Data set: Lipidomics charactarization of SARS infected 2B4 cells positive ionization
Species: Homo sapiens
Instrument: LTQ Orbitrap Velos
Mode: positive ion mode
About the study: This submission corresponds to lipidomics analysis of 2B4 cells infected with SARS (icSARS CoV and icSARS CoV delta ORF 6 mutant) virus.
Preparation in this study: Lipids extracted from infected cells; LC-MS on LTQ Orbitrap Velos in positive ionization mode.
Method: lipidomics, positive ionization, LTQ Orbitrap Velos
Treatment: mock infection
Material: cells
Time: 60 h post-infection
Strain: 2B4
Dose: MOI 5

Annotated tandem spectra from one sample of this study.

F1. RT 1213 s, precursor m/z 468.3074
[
143.1068  64 (C8H15O2+)
184.0733  108 (C5H15NO4P+)
225.1114  154 (C12H17O4+)
268.1543  121
270.2788  231 (C17H36NO+)
286.1647  173
296.2975  41
315.2296  110
327.2892  1000 (C20H39O3+)
397.3076  138 (C20H46O5P+ loss of C2HNO2)
398.3092  82
432.3156  131
450.3572  573
]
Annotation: The ion is C22H47NO7P+. Confidence 0.99.

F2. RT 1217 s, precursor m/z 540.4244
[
109.1010  20 (C8H13+)
139.0751  18 (C8H11O2+)
149.1321  18 (C11H17+)
151.1480  20 (C11H19+)
195.1376  437 (C12H19O2+)
281.1741  207 (C16H25O4+)
358.2215  61 (C18H32NO6+)
492.4038  28 (C30H54NO4+ loss of CH4O2)
540.4247  1000 (precursor)
]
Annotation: Ion formula probably C31H58NO6+. Confidence 0.67.

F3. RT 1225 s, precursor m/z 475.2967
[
91.0572  48
251.0465  626 (C12H12O4P+)
289.0619  257
307.0748  126
307.1088  1000 (C16H20O4P+)
345.1246  381
363.1704  667 (C20H28O4P+)
401.1875  97
419.2332  303 (C24H36O4P+ loss of C4H8)
]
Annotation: Ion C28H44O4P+, likely [M+H]+ of C28H43O4P; structure open. Confidence 0.96.
Structure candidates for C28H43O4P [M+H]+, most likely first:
- bis(2,4-ditert-butylphenyl) hydrogen phosphate, CC(C)(C)c1ccc(OP(=O)(O)Oc2ccc(C(C)(C)C)cc2C(C)(C)C)c(C(C)(C)C)c1 0.34
- none of these 0.66

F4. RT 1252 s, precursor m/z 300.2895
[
90.0914  58 (C4H12NO+)
244.2634  682 (C15H34NO+ loss of C3H4O)
252.2680  53 (C17H34N+ loss of CH4O2)
272.2947  806 (C17H38NO+ loss of CO)
282.2790  697 (C18H36NO+ loss of H2O)
283.2628  51 (C18H35O2+ loss of NH3)
300.2900  1000 (precursor)
]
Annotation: Ion C18H38NO2+, likely [M+H]+ of C18H37NO2; structure open. Confidence 0.99.

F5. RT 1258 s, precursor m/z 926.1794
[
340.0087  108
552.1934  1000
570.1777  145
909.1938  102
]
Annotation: Not annotated.

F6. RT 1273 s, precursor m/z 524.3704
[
104.1069  535 (C5H14NO+)
184.0730  1000 (C5H15NO4P+)
270.2786  170 (C17H36NO+)
506.3598  112 (C26H53NO6P+ loss of H2O)
524.3729  122 (precursor)
]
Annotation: lysophosphatidylcholine; LPC 18:0; C26H54NO7P; [M+H]+.

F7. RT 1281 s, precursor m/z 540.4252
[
104.0705  35 (C4H10NO2+)
109.1009  16 (C8H13+)
115.0753  88 (C6H11O2+)
137.0957  23 (C9H13O+)
149.1325  15 (C11H17+)
167.1065  147 (C10H15O2+)
177.1272  35 (C12H17O+)
195.1378  357 (C12H19O2+)
225.1118  28 (C12H17O4+)
237.1479  21 (C14H21O3+)
253.1437  21 (C14H21O4+)
256.2627  20 (C16H34NO+)
270.2785  51 (C17H36NO+)
281.1744  230 (C16H25O4+)
304.2846  69 (C17H38NO3+)
358.2219  103 (C18H32NO6+)
492.4041  23 (C30H54NO4+ loss of CH4O2)
540.4252  1000 (precursor)
]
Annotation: Ion formula probably C31H58NO6+. Confidence 0.88.

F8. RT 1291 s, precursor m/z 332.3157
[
91.0544  8 (C7H7+)
118.0863  11 (C5H12NO2+)
122.0811  138 (C4H12NO3+)
240.2685  21 (C16H34N+ loss of C3H8O3)
284.2946  111 (C18H38NO+ loss of CH4O2)
314.3062  18 (C19H40NO2+ loss of H2O)
332.3143  1000 (precursor)
]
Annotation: Ion formula probably C19H42NO3+. Confidence 0.62.

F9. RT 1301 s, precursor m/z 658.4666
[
219.1741  56 (C15H23O+)
251.1273  1000 (C14H19O4+)
307.1898  914 (C18H27O4+)
363.2522  133 (C22H35O4+)
399.1796  332
417.1897  248 (C23H29O7+)
455.2418  151
511.3044  166
]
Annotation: Ion C39H64NO7+, likely [M+NH4]+ of C39H60O7; structure open. Confidence 0.91.
Structure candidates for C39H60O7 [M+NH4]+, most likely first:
- CC(CO)(COC(=O)CCc1cc(C(C)(C)C)c(O)c(C(C)(C)C)c1)COC(=O)CCc1cc(C(C)(C)C)c(O)c(C(C)(C)C)c1 (in silico) 0.16
- none of these 0.84

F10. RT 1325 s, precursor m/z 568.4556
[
104.0705  32 (C4H10NO2+)
109.1010  13 (C8H13+)
139.0752  14 (C8H11O2+)
149.1324  13 (C11H17+)
151.1481  14 (C11H19+)
195.1378  305 (C12H19O2+)
225.1119  69 (C12H17O4+)
281.1744  212 (C16H25O4+)
309.2054  13 (C18H29O4+)
310.2012  13 (C17H28NO4+)
358.2218  180 (C18H32NO6+)
520.4354  20 (C32H58NO4+ loss of CH4O2)
550.4472  23 (C33H60NO5+ loss of H2O)
568.4567  1000 (precursor)
]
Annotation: Ion formula probably C33H62NO6+. Confidence 0.54.

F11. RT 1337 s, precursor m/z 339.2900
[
93.0699  93 (C7H9+)
95.0855  355 (C7H11+)
97.0648  60 (C6H9O+)
97.1012  292 (C7H13+)
107.0855  105 (C8H11+)
109.1011  250 (C8H13+)
111.0803  55 (C7H11O+)
111.1168  119 (C8H15+)
121.1011  276 (C9H13+)
123.1167  126 (C9H15+)
135.1167  276 (C10H15+)
139.1115  61 (C9H15O+)
149.1323  161 (C11H17+)
163.1479  80 (C12H19+)
177.1636  46 (C13H21+)
247.2417  105 (C18H31+ loss of C3H8O3)
265.2521  130 (C18H33O+ loss of C3H6O2)
282.1601  55
283.1677  91
323.2001  87
324.2039  89
339.2896  1000 (precursor)
]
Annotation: Ion formula probably C21H39O3+. Confidence 0.79.

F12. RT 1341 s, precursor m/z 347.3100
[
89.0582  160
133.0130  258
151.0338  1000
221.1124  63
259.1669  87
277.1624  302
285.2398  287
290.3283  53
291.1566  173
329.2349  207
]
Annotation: No confident match or formula.

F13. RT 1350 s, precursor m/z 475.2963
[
251.0470  43 (C12H12O4P+)
307.1088  316 (C16H20O4P+)
345.1614  55 (C20H26O3P+)
363.1712  1000 (C20H28O4P+)
401.1807  78
419.2336  770 (C24H36O4P+ loss of C4H8)
475.2960  343 (precursor)
]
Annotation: Ion C28H44O4P+, likely [M+H]+ of C28H43O4P; structure open. Confidence 0.97.
Structure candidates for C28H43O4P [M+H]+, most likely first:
- bis(2,4-ditert-butylphenyl) hydrogen phosphate, CC(C)(C)c1ccc(OP(=O)(O)Oc2ccc(C(C)(C)C)cc2C(C)(C)C)c(C(C)(C)C)c1 0.35
- none of these 0.65

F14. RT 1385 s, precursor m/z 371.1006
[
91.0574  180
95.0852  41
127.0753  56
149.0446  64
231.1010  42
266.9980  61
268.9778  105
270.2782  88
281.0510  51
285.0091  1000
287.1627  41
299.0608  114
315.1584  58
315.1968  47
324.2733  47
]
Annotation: Not annotated.

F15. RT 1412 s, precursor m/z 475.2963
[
251.0457  77 (C12H12O4P+)
307.1086  513 (C16H20O4P+)
363.1708  1000 (C20H28O4P+)
415.3150  44
419.2328  364 (C24H36O4P+ loss of C4H8)
475.2936  52 (precursor)
]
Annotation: Ion C28H44O4P+, likely [M+H]+ of C28H43O4P; structure open. Confidence 0.98.
Structure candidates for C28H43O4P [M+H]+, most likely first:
- bis(2,4-ditert-butylphenyl) hydrogen phosphate, CC(C)(C)c1ccc(OP(=O)(O)Oc2ccc(C(C)(C)C)cc2C(C)(C)C)c(C(C)(C)C)c1 0.35
- none of these 0.65

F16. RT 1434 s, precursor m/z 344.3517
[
106.0862  44
270.2788  115 (C17H36NO+ loss of C4H10O)
283.2627  50
288.2892  835 (C17H38NO2+ loss of C4H8)
298.2740  74
344.3512  1000 (precursor)
]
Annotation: The ion is C21H46NO2+. Confidence 0.97.

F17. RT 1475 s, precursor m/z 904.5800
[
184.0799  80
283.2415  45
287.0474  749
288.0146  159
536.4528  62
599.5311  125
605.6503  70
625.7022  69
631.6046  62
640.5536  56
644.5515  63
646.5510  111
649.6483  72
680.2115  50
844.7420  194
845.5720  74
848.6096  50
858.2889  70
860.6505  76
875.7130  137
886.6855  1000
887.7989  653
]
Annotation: Not annotated.

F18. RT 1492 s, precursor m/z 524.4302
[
104.1069  16 (C5H14NO+)
184.0732  21 (C9H12O4+•)
195.1378  44 (C12H19O2+)
225.1120  10 (C12H17O4+)
270.2788  155 (C17H36NO+)
281.1745  23 (C16H25O4+)
288.2893  11 (C17H38NO2+)
324.2165  19 (C18H30NO4+)
342.2271  63 (C18H32NO5+)
506.4202  117 (C31H56NO4+ loss of H2O)
524.4305  1000 (precursor)
]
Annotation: Ion formula probably C31H58NO5+. Confidence 0.60.

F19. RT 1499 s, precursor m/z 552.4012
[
104.1069  513 (C5H14NO+)
184.0731  1000 (C5H15NO4P+)
298.3102  193 (C19H40NO+)
534.3918  103 (C28H57NO6P+ loss of H2O)
552.4056  112 (precursor)
]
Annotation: LPC 20:0, C28H58NO7P, [M+H]+; lysophosphatidylcholine by its class-specific fragments.

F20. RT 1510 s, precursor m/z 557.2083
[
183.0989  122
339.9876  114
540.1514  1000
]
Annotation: No annotation.

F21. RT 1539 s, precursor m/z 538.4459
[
270.2787  104 (C17H36NO+)
295.1901  58 (C17H27O4+)
338.2321  24 (C19H32NO4+)
356.2425  32 (C19H34NO5+)
520.4354  303 (C32H58NO4+ loss of H2O)
538.4462  1000 (precursor)
]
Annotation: Ion formula probably C32H60NO5+. Confidence 0.88.

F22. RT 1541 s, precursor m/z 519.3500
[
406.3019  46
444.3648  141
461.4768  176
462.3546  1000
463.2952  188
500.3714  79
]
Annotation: No annotation.

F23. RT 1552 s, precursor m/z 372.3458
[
129.0909  425 (C7H13O2+)
270.2788  333 (C17H36NO+)
283.2630  29 (C18H35O2+ loss of C4H11NO)
372.3466  1000 (precursor)
]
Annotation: Ion formula probably C22H46NO3+. Confidence 0.88.

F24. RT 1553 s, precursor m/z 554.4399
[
212.2370  74 (C14H30N+)
270.2789  246 (C17H36NO+)
288.2895  847 (C17H38NO2+)
344.2793  185 (C19H38NO4+)
345.2872  251
372.2373  41 (C19H34NO6+)
536.4308  143 (C32H58NO5+ loss of H2O)
554.4408  1000 (precursor)
]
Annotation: Ion formula probably C32H60NO6+. Confidence 0.82.

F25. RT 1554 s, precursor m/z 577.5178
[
93.0698  58 (C7H9+)
95.0855  616 (C7H11+)
97.1012  286 (C7H13+)
107.0855  70 (C8H11+)
109.1011  438 (C8H13+)
111.1168  128 (C8H15+)
121.1012  255 (C9H13+)
123.1167  221 (C9H15+)
125.1324  34 (C9H17+)
135.1167  235 (C10H15+)
137.1324  106 (C10H17+)
149.1324  121 (C11H17+)
151.1481  62 (C11H19+)
153.1274  28 (C10H17O+)
163.1480  50 (C12H19+)
165.1635  57 (C12H21+)
221.2266  28 (C16H29+)
239.2367  125 (C16H31O+)
247.2420  99 (C18H31+)
265.2523  242 (C18H33O+)
577.5190  1000 (precursor)
]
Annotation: The ion is C37H69O4+. Class: Glycerolipids. Confidence 1.00.
